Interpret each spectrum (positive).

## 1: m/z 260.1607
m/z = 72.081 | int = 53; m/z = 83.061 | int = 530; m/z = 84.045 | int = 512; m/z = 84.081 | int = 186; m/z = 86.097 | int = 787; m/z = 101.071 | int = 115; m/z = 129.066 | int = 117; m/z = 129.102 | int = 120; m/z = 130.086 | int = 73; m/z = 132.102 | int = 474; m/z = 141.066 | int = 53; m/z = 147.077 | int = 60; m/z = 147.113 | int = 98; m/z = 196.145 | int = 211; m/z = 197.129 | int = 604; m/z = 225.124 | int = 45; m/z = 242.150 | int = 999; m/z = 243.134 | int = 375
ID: Likely formula C11H21N3O4 ([M+H]+, ion C11H22N3O4+). Class: Carboxylic acids and derivatives. Observed at 0.5 min.
Fragment ions: m/z 243.134 C11H19N2O4+ (loss of NH3); m/z 242.150 C11H20N3O3+ (loss of H2O); m/z 225.124 C11H17N2O3+ (loss of H2O + NH3); m/z 197.129 C10H17N2O2+ (loss of CH5NO2); m/z 196.145 C10H18N3O+ (loss of CH2O2 + H2O); m/z 147.113 C6H15N2O2+; m/z 147.077 C5H11N2O3+; m/z 141.066 C6H9N2O2+; m/z 132.102 C6H14NO2+; m/z 130.086 C6H12NO2+; m/z 129.102 C6H13N2O+; m/z 129.066 C5H9N2O2+; m/z 101.071 C4H9N2O+; m/z 86.097 C5H12N+; m/z 84.081 C5H10N+; m/z 84.045 C4H6NO+; m/z 83.061 C4H7N2+; m/z 72.081 C4H10N+
Chance of each structure for C11H21N3O4 [M+H]+: Gln-Ile, CCC(C)C(NC(=O)C(N)CCC(N)=O)C(=O)O (0.10); Gln-Leu, CC(C)CC(NC(=O)C(N)CCC(N)=O)C(=O)O (0.06); something else (0.84)

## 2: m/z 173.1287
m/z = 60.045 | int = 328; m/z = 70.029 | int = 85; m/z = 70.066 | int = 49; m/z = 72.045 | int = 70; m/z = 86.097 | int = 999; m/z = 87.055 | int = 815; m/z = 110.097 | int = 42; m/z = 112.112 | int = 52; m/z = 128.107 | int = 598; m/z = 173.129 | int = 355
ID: The ion is C8H17N2O2+. Class: Carboxylic acids and derivatives. May be an in-source fragment. Observed at 0.5 min.
Fragment ions: m/z 173.129 C8H17N2O2+ (precursor); m/z 128.107 C7H14NO+ (loss of CH3NO); m/z 112.112 C7H14N+ (loss of CH3NO2); m/z 110.097 C7H12N+ (loss of CH5NO2); m/z 87.055 C3H7N2O+ (loss of C5H10O); m/z 86.097 C5H12N+ (loss of C3H5NO2); m/z 72.045 C3H6NO+; m/z 70.066 C4H8N+; m/z 70.029 C3H4NO+; m/z 60.045 C2H6NO+

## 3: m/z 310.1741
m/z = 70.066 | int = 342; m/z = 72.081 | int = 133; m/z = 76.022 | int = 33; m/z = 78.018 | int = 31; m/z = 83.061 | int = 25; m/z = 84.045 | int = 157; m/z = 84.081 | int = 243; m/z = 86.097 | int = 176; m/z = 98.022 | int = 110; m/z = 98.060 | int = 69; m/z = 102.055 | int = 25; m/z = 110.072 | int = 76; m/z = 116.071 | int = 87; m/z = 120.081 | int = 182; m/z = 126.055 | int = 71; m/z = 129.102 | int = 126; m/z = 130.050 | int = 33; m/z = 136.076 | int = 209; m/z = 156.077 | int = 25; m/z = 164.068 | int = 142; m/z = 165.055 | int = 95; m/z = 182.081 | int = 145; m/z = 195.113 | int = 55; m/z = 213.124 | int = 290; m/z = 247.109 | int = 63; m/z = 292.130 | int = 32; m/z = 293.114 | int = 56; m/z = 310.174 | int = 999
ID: The ion is C13H25N3NaO4+. May be an in-source fragment. Observed at 0.5 min.
Fragment ions: m/z 310.174 C13H25N3NaO4+ (precursor); m/z 213.124 C10H17N2O3+ (loss of C3H8NNaO); m/z 195.113 C10H15N2O2+; m/z 182.081 C9H12NO3+; m/z 165.055 C9H9O3+; m/z 164.068 C7H11NNaO2+; m/z 156.077 C6H10N3O2+; m/z 136.076 C8H10NO+; m/z 130.050 C5H8NO3+; m/z 129.102 C6H13N2O+; m/z 126.055 C6H8NO2+; m/z 120.081 C8H10N+; m/z 116.071 C5H10NO2+; m/z 110.072 C5H8N3+; m/z 102.055 C4H8NO2+; m/z 98.060 C5H8NO+; m/z 98.022 C2H5NNaO2+; m/z 86.097 C5H12N+; m/z 84.081 C5H10N+; m/z 84.045 C4H6NO+; m/z 83.061 C4H7N2+; m/z 78.018 CH4NO3+; m/z 72.081 C4H10N+; m/z 70.066 C4H8N+

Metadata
Organism or sample type: Mus musculus
Instrument: Q Exactive
Method: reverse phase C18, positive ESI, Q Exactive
Extract: methanol-water (1:1)
Study: ABX 3D Mouse Plates 1-16
